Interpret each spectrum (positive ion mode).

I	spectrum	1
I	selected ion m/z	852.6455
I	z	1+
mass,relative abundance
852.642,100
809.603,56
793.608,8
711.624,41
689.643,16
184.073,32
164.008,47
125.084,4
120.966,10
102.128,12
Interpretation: Composition C47H92NNaO8P+; not identified further. Retention time: 555 s. Collision energy 23.
Fragment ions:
  102.128 C6H16N+
  164.008 C2H8NNaO4P+
  711.624 C45H84NaO4+ (C2H8NO4P lost)
  809.603 C45H87NaO8P+ (C2H5N lost)
  852.642 C47H92NNaO8P+ precursor

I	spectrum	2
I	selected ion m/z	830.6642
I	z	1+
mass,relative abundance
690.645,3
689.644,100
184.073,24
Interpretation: Composition C47H93NO8P+; not identified further. Retention time: 554 s. Collision energy 23.
Fragment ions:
  184.073 C5H15NO4P+
  689.644 C45H85O4+ (C2H8NO4P lost)

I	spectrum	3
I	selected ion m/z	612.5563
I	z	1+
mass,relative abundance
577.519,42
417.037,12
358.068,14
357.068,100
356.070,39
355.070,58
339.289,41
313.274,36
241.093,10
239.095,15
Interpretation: [M+NH4]+ of DG 16:0_18:1, C37H70O5 (rule-based lipid annotation). Retention time: 512 s. Collision energy 23.
Fragment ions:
  313.274 C19H37O3+
  339.289 C21H39O3+
  577.519 C37H69O4+ (H2O + NH3 lost)

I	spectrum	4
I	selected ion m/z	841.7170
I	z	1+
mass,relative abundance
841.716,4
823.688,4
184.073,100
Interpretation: Lipid SM 44:2;O2 (C49H97N2O6P, [M+H]+); chains and positions are not fixed. Retention time: 522 s. Collision energy 23.
Fragment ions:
  184.073 C5H15NO4P+
  841.716 C49H98N2O6P+ precursor

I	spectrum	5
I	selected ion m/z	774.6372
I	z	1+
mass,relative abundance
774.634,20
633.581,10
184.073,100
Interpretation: Lipid PC O-36:1 (C44H88NO7P, [M+H]+); chains and positions are not fixed. Retention time: 498 s. Collision energy 23.
Fragment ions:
  184.073 C5H15NO4P+
  633.581 C41H77O4+ (C3H12NO3P lost)
  774.634 C44H89NO7P+ precursor

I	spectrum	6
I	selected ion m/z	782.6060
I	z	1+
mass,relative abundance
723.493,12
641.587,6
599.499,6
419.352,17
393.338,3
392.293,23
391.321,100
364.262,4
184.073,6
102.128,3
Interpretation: Composition C45H85NO7P+; not identified further. Retention time: 511 s. Collision energy 23.
Fragment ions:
  184.073 C5H15NO4P+
  391.321 C25H43O3+
  392.293 C20H43NO4P+
  419.352 C27H47O3+
  641.587 C43H77O3+ (C2H8NO4P lost)

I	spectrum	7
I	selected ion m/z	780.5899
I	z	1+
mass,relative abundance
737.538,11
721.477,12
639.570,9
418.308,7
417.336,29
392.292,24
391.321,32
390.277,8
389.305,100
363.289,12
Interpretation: Composition C45H83NO7P+; not identified further. Retention time: 497 s. Collision energy 23.
Fragment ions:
  363.289 C23H39O3+
  389.305 C25H41O3+
  390.277 C20H41NO4P+
  391.321 C25H43O3+
  392.292 C20H43NO4P+
  417.336 C27H45O3+
  418.308 C22H45NO4P+
  639.570 C43H75O3+ (C2H8NO4P lost)

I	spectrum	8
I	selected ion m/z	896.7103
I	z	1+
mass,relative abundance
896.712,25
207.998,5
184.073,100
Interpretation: Lipid: PC 44:3 (C52H98NO8P, [M+H]+). Retention time: 544 s. Collision energy 23.
Fragment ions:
  184.073 C5H15NO4P+
  896.712 C52H99NO8P+ precursor

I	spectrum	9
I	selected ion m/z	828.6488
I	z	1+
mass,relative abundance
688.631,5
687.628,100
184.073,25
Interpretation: Composition C47H91NO8P+; not identified further. Retention time: 531 s. Collision energy 23.
Fragment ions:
  184.073 C5H15NO4P+
  687.628 C45H83O4+ (C2H8NO4P lost)

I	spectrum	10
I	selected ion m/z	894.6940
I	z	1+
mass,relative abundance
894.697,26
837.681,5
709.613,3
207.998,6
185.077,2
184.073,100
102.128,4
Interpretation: Level 3: PC 44:4 | C52H96NO8P | [M+H]+. Retention time: 525 s. Collision energy 23.
Fragment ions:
  184.073 C5H15NO4P+
  894.697 C52H97NO8P+ precursor

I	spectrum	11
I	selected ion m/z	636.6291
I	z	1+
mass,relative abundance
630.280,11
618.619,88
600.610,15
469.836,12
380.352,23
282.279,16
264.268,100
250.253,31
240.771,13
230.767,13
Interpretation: Level 3: Cer 41:1;O2 | C41H81NO3 | [M+H]+. Retention time: 546 s. Collision energy 23.
Fragment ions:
  250.253 C17H32N+
  264.268 C18H34N+
  282.279 C18H36NO+
  380.352 C24H46NO2+
  618.619 C41H80NO2+ (H2O lost)

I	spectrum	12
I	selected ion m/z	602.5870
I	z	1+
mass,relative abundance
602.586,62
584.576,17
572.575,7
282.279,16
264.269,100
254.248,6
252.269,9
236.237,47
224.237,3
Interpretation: Composition C40H76NO2+; not identified further. Retention time: 508 s. Collision energy 23.
Fragment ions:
  236.237 C16H30N+
  252.269 C17H34N+
  254.248 C16H32NO+
  264.269 C18H34N+
  282.279 C18H36NO+
  572.575 C39H74NO+ (CH2O lost)
  584.576 C40H74NO+ (H2O lost)
  602.586 C40H76NO2+ precursor

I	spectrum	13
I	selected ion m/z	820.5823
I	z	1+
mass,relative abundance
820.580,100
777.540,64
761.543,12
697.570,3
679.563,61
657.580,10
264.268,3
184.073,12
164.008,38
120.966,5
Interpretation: Composition C45H84NNaO8P+; not identified further. Retention time: 497 s. Collision energy 23.
Fragment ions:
  164.008 C2H8NNaO4P+
  264.268 C18H34N+
  679.563 C43H76NaO4+ (C2H8NO4P lost)
  761.543 C43H79NaO7P+ (C2H5NO lost)
  777.540 C43H79NaO8P+ (C2H5N lost)
  820.580 C45H84NNaO8P+ precursor

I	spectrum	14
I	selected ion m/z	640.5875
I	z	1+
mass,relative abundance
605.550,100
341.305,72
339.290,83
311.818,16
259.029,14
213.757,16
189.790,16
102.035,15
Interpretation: Level 3: DG 18:0_18:1 | C39H74O5 | [M+NH4]+. Retention time: 541 s. Collision energy 23.
Fragment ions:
  339.290 C21H39O3+
  341.305 C21H41O3+
  605.550 C39H73O4+ (H2O + NH3 lost)

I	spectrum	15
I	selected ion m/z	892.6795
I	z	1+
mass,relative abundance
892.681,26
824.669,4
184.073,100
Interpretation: [M+H]+ of PC 44:5, C52H94NO8P (rule-based lipid annotation). Retention time: 514 s. Collision energy 23.
Fragment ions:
  184.073 C5H15NO4P+
  892.681 C52H95NO8P+ precursor

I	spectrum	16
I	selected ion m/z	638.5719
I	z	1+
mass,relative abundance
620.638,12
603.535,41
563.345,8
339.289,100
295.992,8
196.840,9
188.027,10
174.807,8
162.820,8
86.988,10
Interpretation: diacylglycerol; DG 18:1_18:1; C39H72O5; [M+NH4]+. Retention time: 518 s. Collision energy 23.
Fragment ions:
  339.289 C21H39O3+
  603.535 C39H71O4+ (H2O + NH3 lost)

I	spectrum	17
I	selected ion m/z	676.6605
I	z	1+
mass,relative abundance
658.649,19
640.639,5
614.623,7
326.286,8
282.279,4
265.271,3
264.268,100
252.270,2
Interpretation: Head-group and chain ions give ceramide: Cer 18:1;O2/26:1, C44H85NO3, [M+H]+. Double-bond positions are not determined. Retention time: 562 s. Collision energy 23.
Fragment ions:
  264.268 C18H34N+
  282.279 C18H36NO+
  614.623 C42H80NO+ (C2H6O2 lost)
  640.639 C44H82NO+ (2 H2O lost)
  658.649 C44H84NO2+ (H2O lost)

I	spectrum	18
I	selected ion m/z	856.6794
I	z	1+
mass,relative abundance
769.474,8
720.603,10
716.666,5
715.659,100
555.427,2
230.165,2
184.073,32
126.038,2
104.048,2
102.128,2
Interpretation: Composition C49H95NO8P+; not identified further. Likely class: Glycerophospholipids. Retention time: 559 s. Collision energy 23.
Fragment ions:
  184.073 C5H15NO4P+
  715.659 C47H87O4+ (C2H8NO4P lost)

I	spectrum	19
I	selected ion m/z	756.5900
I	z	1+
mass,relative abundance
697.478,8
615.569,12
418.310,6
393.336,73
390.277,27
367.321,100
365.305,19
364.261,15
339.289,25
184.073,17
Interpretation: Composition C43H83NO7P+; not identified further. Likely class: Glycerophospholipids. Retention time: 498 s. Collision energy 23.
Fragment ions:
  184.073 C5H15NO4P+
  339.289 C21H39O3+
  364.261 C18H39NO4P+
  365.305 C23H41O3+
  367.321 C23H43O3+
  390.277 C20H41NO4P+
  393.336 C25H45O3+
  615.569 C41H75O3+ (C2H8NO4P lost)

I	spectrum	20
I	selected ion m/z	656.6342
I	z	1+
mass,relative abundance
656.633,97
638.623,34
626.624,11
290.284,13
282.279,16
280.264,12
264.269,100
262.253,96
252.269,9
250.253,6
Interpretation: Composition C44H82NO2+; not identified further. Retention time: 544 s. Collision energy 23.
Fragment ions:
  250.253 C17H32N+
  252.269 C17H34N+
  262.253 C18H32N+
  264.269 C18H34N+
  280.264 C18H34NO+
  282.279 C18H36NO+
  290.284 C20H36N+
  626.624 C43H80NO+ (CH2O lost)
  638.623 C44H80NO+ (H2O lost)
  656.633 C44H82NO2+ precursor

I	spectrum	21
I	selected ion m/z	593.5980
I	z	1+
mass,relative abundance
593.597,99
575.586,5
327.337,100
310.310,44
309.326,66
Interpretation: Composition C38H77N2O2+; not identified further. Retention time: 521 s. Collision energy 23.
Fragment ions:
  309.326 C20H41N2+
  310.310 C20H40NO+
  327.337 C20H43N2O+
  575.586 C38H75N2O+ (H2O lost)
  593.597 C38H77N2O2+ precursor

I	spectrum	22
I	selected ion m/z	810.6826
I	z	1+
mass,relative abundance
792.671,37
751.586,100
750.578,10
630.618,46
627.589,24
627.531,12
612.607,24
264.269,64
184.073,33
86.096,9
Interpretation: Level 3: HexCer 18:1;O2/24:1 | C48H91NO8 | [M+H]+. Retention time: 496 s. Collision energy 23.
Fragment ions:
  264.269 C18H34N+
  612.607 C42H78NO+ (C6H14O7 lost)
  630.618 C42H80NO2+ (C6H12O6 lost)
  792.671 C48H90NO7+ (H2O lost)

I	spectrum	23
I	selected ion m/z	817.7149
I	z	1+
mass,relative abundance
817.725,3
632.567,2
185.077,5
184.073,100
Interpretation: Lipid: SM 42:0;O2 (C47H97N2O6P, [M+H]+). Retention time: 536 s. Collision energy 23.
Fragment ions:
  184.073 C5H15NO4P+

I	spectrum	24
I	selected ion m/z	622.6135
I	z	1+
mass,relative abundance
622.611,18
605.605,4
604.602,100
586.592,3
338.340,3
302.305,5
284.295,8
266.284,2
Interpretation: Likely formula C40H79NO3 ([M+H]+, ion C40H80NO3+). Retention time: 519 s. Collision energy 23.
Fragment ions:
  284.295 C18H38NO+
  302.305 C18H40NO2+
  604.602 C40H78NO2+ (H2O lost)
  622.611 C40H80NO3+ precursor

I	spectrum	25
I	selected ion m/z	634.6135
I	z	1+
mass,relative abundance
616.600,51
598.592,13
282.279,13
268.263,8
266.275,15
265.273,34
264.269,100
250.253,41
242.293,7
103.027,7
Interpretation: Level 3: Cer 41:2;O2 | C41H79NO3 | [M+H]+. Retention time: 522 s. Collision energy 23.
Fragment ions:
  250.253 C17H32N+
  264.269 C18H34N+
  268.263 C17H34NO+
  282.279 C18H36NO+
  598.592 C41H76NO+ (2 H2O lost)

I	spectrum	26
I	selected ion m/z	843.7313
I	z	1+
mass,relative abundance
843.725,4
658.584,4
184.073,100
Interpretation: SM 44:1;O2, C49H99N2O6P, [M+H]+; sphingomyelin by its class-specific fragments. Retention time: 552 s. Collision energy 23.
Fragment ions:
  184.073 C5H15NO4P+
  843.725 C49H100N2O6P+ precursor

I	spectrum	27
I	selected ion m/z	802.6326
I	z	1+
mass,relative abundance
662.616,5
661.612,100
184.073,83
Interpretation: Composition C45H89NO8P+; not identified further. Retention time: 528 s. Collision energy 23.
Fragment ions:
  184.073 C5H15NO4P+
  661.612 C43H81O4+ (C2H8NO4P lost)

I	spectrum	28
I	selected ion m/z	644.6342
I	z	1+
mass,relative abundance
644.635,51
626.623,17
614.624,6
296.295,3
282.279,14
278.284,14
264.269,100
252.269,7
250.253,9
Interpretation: Level 3: Cer 18:1;O2/25:1 | C43H83NO3 | [M+H-H2O]+. Retention time: 549 s. Collision energy 23.
Fragment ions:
  250.253 C17H32N+
  252.269 C17H34N+
  264.269 C18H34N+
  278.284 C19H36N+
  282.279 C18H36NO+
  614.624 C42H80NO+ (CH2O lost)
  626.623 C43H80NO+ (H2O lost)
  644.635 C43H82NO2+ precursor

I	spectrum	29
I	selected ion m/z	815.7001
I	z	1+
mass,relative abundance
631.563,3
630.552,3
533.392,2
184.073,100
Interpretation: Fragments are those of a sphingomyelin. Mass fits SM 42:1;O2, C47H95N2O6P, as [M+H]+. Retention time: 547 s. Collision energy 23.
Fragment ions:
  184.073 C5H15NO4P+

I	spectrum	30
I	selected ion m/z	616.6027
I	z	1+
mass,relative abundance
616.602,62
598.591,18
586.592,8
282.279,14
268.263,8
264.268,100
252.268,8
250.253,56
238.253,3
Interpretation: Composition C41H78NO2+; not identified further. Retention time: 522 s. Collision energy 23.
Fragment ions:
  250.253 C17H32N+
  252.268 C17H34N+
  264.268 C18H34N+
  268.263 C17H34NO+
  282.279 C18H36NO+
  586.592 C40H76NO+ (CH2O lost)
  598.591 C41H76NO+ (H2O lost)
  616.602 C41H78NO2+ precursor

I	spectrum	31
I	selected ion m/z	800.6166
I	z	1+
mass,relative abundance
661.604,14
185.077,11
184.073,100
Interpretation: Composition C45H87NO8P+; not identified further. Likely class: Glycerophospholipids. Retention time: 507 s. Collision energy 23.
Fragment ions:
  184.073 C5H15NO4P+

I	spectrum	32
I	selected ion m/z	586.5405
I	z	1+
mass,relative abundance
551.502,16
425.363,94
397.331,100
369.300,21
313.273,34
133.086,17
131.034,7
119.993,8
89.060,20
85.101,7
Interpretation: DG 16:0_16:0, C35H68O5, [M+NH4]+; diacylglycerol by its class-specific fragments. Retention time: 508 s. Collision energy 23.
Fragment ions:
  85.101 C6H13+
  131.034 C5H7O4+
  313.273 C19H37O3+
  551.502 C35H67O4+ (H2O + NH3 lost)

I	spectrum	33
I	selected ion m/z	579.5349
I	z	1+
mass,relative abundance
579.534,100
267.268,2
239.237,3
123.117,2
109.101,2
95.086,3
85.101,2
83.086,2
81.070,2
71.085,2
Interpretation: Composition C37H71O4+; not identified further. Likely class: Glycerolipids. Retention time: 536 s. Collision energy 23.
Fragment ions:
  71.085 C5H11+
  81.070 C6H9+
  83.086 C6H11+
  85.101 C6H13+
  95.086 C7H11+
  109.101 C8H13+
  123.117 C9H15+
  239.237 C16H31O+
  267.268 C18H35O+
  579.534 C37H71O4+ precursor

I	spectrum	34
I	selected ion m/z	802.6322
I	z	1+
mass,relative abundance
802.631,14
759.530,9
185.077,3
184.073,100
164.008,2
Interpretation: Fragments are those of a phosphatidylcholine. Mass fits PC 37:1, C45H88NO8P, as [M+H]+. Retention time: 495 s. Collision energy 23.
Fragment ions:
  184.073 C5H15NO4P+
  802.631 C45H89NO8P+ precursor

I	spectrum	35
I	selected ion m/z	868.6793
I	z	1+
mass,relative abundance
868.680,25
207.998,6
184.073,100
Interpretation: phosphatidylcholine; PC 42:3; C50H94NO8P; [M+H]+. Sum composition; the individual chains are not resolved. Retention time: 516 s. Collision energy 23.
Fragment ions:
  184.073 C5H15NO4P+
  868.680 C50H95NO8P+ precursor

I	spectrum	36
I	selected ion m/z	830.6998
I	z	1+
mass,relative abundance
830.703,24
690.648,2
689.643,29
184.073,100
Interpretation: [M+H]+ of PC O-40:1, C48H96NO7P (rule-based lipid annotation). Retention time: 560 s. Collision energy 23.
Fragment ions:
  184.073 C5H15NO4P+
  689.643 C45H85O4+ (C3H12NO3P lost)
  830.703 C48H97NO7P+ precursor

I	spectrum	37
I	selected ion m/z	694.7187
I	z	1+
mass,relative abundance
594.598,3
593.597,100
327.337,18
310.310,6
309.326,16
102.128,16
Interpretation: The ion is best explained as C44H92N3O2+. Retention time: 523 s. Collision energy 23.
Fragment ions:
  102.128 C6H16N+
  309.326 C20H41N2+
  310.310 C20H40NO+
  327.337 C20H43N2O+
  593.597 C38H77N2O2+ (C6H15N lost)

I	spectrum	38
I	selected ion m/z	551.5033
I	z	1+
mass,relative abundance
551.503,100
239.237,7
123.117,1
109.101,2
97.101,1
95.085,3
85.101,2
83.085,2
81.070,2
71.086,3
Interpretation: Composition C35H67O4+; not identified further. Retention time: 507 s. Collision energy 23.
Fragment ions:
  71.086 C5H11+
  81.070 C6H9+
  83.085 C6H11+
  85.101 C6H13+
  95.085 C7H11+
  97.101 C7H13+
  109.101 C8H13+
  123.117 C9H15+
  239.237 C16H31O+
  551.503 C35H67O4+ precursor

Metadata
Sample origin: Homo sapiens
MS platform: Thermo Orbitrap Exploris 240
Study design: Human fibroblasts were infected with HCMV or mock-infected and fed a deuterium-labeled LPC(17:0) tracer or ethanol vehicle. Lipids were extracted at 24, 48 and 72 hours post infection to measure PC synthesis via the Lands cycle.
Strain: HFF-hTERT fibroblasts
Time: 72 hours post infection
Treatment: mock infection
Material: cultured fibroblast cells
Sample metadata: infection status: Uninfected
Dataset: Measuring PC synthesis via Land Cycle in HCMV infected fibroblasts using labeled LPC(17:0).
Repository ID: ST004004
